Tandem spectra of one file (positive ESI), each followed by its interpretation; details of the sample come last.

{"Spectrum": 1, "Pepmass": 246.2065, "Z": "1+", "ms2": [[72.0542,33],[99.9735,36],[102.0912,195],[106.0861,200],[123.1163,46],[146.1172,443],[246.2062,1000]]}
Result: Ion C13H28NO3+, likely [M+H]+ of C13H27NO3; structure open. Retention time: 0.4 min.
Possible structures for C13H27NO3 [M+H]+ (probability): CC1(C)CC(O)CC(C)(C)N1CCOCCO (in silico) (0.17); CC(C)(O)CON1C(C)(C)CC(O)CC1(C)C (0.09); not listed (0.74)

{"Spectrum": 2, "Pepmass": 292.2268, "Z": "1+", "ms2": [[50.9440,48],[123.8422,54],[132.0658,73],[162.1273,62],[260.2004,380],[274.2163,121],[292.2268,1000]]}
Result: Ion C18H30NO2+, likely [M+H]+ of C18H29NO2; structure open. Retention time: 4.5 min.
Possible structures for C18H29NO2 [M+H]+ (probability): COCCC1(CO)CCCN(CCCc2ccccc2)C1 (0.34); COCCCC1(CO)CCCN(CCc2ccccc2)C1 (0.11); not listed (0.55)

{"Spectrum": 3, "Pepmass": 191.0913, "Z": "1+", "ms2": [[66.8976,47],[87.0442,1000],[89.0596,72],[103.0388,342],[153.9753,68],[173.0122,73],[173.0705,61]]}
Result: Ion formula C8H15O5+; adduct and structure open. Retention time: 0.5 min.
Possible structures for C8H14O5 [M+H]+ (probability): 2-(1,3-dioxolan-2-ylmethoxymethyl)-1,3-dioxolane, C1COC(COCC2OCCO2)O1 (0.31); 2-[2-[2-(2-hydroxyethoxy)ethenoxy]ethenoxy]ethanol, OCCOC=COC=COCCO (0.04); not listed (0.65)

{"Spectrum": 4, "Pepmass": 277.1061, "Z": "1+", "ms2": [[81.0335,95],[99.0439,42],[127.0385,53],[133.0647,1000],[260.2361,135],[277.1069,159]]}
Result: Ion formula C15H17O5+; adduct and structure open. Retention time: 5.6 min.

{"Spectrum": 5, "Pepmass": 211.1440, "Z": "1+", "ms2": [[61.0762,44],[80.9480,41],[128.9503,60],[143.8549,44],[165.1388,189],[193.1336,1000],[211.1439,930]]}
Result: Ion C11H19N2O2+, likely [M+H]+ of C11H18N2O2; structure open. Retention time: 2.0 min.

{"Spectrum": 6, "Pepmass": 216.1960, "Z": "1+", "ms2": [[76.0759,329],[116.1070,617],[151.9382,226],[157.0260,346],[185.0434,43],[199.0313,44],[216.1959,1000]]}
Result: Ion C12H26NO2+, likely [M+H]+ of C12H25NO2; structure open. Retention time: 0.4 min.
Possible structures for C12H25NO2 [M+H]+ (probability): 1-(2-hydroxypropyl)-2,2,6,6-tetramethylpiperidin-4-ol, CC(O)CN1C(C)(C)CC(O)CC1(C)C (0.46); 1-(2-methoxyethyl)-2,2,6,6-tetramethylpiperidin-4-ol, COCCN1C(C)(C)CC(O)CC1(C)C (0.04); 1-(3-hydroxypropyl)-2,2,6,6-tetramethylpiperidin-4-ol, CC1(C)CC(O)CC(C)(C)N1CCCO (in silico) (0.04); 2,2,6,6-tetramethyl-1-propan-2-yloxypiperidin-4-ol, CC(C)ON1C(C)(C)CC(O)CC1(C)C (0.03); not listed (0.43)

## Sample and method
Acquired on: Q Exactive
This injection: method: C18 positive mode Q Exactive; run type: blank
Study: ONR Primary - Human-Plasma
Tags: GNPS, metabolomics, sleep, humans
Repository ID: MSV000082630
